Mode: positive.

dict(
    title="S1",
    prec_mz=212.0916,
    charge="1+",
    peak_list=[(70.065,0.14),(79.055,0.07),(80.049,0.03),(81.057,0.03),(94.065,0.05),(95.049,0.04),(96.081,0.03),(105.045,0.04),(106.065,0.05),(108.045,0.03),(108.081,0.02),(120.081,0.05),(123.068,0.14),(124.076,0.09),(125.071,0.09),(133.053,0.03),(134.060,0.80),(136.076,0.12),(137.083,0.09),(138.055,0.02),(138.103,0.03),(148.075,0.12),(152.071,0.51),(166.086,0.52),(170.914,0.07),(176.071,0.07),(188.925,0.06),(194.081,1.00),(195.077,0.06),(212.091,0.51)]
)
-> Main product ions: 194.081 C10H12NO3+, 166.086 C9H12NO2+, 152.071 C8H10NO2+, 134.060 C8H8NO+. Likely formula C10H13NO4 ([M+H]+, ion C10H14NO4+). Observed at 64 s. Energy setting: 60.
Candidates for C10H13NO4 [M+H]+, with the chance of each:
  33% Cc1ncc(CCC(=O)O)c(CO)c1O
  7% Cc1ncc(CO)c(CCC(=O)O)c1O
  60% other

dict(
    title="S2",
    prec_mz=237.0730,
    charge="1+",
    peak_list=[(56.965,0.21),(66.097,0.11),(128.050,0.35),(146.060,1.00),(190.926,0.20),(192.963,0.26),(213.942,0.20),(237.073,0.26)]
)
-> Unassigned. Observed at 63 s. Energy setting: 60.

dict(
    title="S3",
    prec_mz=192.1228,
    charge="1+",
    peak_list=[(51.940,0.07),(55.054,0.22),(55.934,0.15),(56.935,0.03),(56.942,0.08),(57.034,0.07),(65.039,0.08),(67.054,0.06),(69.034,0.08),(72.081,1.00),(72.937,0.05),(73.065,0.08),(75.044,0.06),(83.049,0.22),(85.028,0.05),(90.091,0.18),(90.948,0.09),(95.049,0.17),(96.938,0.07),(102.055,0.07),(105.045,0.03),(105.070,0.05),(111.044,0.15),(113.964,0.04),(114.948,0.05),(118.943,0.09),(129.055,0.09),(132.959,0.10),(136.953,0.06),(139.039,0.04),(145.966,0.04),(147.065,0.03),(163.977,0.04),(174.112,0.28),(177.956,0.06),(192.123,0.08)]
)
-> Main product ions: 174.112 C8H16NO3+, 95.049 C6H7O+, 90.091 C4H12NO+, 83.049 C5H7O+, 72.081 C4H10N+, 55.054 C4H7+. Composition C8H18NO4+; not identified further. Observed at 68 s. Energy setting: 60.

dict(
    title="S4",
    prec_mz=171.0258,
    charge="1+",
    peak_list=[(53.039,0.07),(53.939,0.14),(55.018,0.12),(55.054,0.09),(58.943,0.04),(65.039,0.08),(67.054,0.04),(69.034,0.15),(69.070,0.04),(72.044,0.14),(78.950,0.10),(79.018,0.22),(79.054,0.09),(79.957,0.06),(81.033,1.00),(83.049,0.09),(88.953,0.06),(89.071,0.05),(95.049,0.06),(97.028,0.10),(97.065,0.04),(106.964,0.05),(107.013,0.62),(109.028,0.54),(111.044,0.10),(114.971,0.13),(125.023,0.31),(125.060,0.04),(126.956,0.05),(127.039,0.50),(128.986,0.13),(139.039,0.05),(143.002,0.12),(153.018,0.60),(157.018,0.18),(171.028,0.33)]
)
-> Fragments: 153.018 C7H5O4+, 109.028 C6H5O2+, 81.033 C5H5O+. Composition C7H7O5+; not identified further. Observed at 60 s. Energy setting: 60.

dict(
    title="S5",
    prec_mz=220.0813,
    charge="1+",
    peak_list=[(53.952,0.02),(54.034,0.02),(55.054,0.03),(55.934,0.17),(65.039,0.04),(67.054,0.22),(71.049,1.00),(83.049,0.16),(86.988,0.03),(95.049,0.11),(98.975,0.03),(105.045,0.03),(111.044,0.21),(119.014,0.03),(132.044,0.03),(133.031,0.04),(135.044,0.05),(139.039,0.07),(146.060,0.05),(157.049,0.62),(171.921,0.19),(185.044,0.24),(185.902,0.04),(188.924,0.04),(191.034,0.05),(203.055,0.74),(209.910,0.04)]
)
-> Peaks explained: 203.055 C8H11O6+, 157.049 C7H9O4+, 71.049 C4H7O+. Likely formula C8H10O6 ([M+NH4]+, ion C8H14NO6+). Observed at 68 s. Energy setting: 60.

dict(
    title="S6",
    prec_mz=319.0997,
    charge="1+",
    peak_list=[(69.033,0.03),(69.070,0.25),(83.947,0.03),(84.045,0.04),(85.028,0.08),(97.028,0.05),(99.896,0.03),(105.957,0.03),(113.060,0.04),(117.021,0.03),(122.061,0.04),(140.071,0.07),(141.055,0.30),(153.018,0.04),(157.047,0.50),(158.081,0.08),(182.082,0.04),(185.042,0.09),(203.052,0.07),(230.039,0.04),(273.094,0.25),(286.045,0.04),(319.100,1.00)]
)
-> Fragment formulas: 273.094 C10H18NaO7+, 157.047 C5H10NaO4+, 141.055 C7H9O3+, 69.070 C5H9+. Likely formula C11H20O9 ([M+Na]+, ion C11H20NaO9+). Observed at 62 s. Energy setting: 60.

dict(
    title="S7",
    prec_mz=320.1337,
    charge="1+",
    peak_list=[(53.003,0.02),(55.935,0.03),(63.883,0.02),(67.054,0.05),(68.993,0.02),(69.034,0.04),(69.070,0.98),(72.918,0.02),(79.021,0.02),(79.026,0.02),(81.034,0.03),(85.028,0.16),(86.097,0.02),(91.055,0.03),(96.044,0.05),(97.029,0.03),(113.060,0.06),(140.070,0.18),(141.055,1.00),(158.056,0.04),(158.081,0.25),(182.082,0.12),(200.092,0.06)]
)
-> Main product ions: 182.082 C9H12NO3+, 158.081 C7H12NO3+, 141.055 C7H9O3+, 140.070 C7H10NO2+, 85.028 C4H5O2+, 69.070 C5H9+. Composition C13H22NO8+; not identified further. Observed at 63 s. Energy setting: 60.

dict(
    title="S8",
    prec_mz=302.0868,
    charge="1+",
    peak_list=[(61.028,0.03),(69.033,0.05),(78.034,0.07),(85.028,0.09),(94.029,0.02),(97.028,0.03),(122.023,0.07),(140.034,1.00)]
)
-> Assigned ions: 140.034 C6H6NO3+, 122.023 C6H4NO2+, 85.028 C4H5O2+. Composition C12H16NO8+; not identified further. Observed at 62 s. Energy setting: 60.

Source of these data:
Species: Quercus ilex
MS platform: Thermo Q Exactive Orbitrap
Method: positive mode
Material: leaf
Time: day 12
Treatment: control (watered, not inoculated)
Run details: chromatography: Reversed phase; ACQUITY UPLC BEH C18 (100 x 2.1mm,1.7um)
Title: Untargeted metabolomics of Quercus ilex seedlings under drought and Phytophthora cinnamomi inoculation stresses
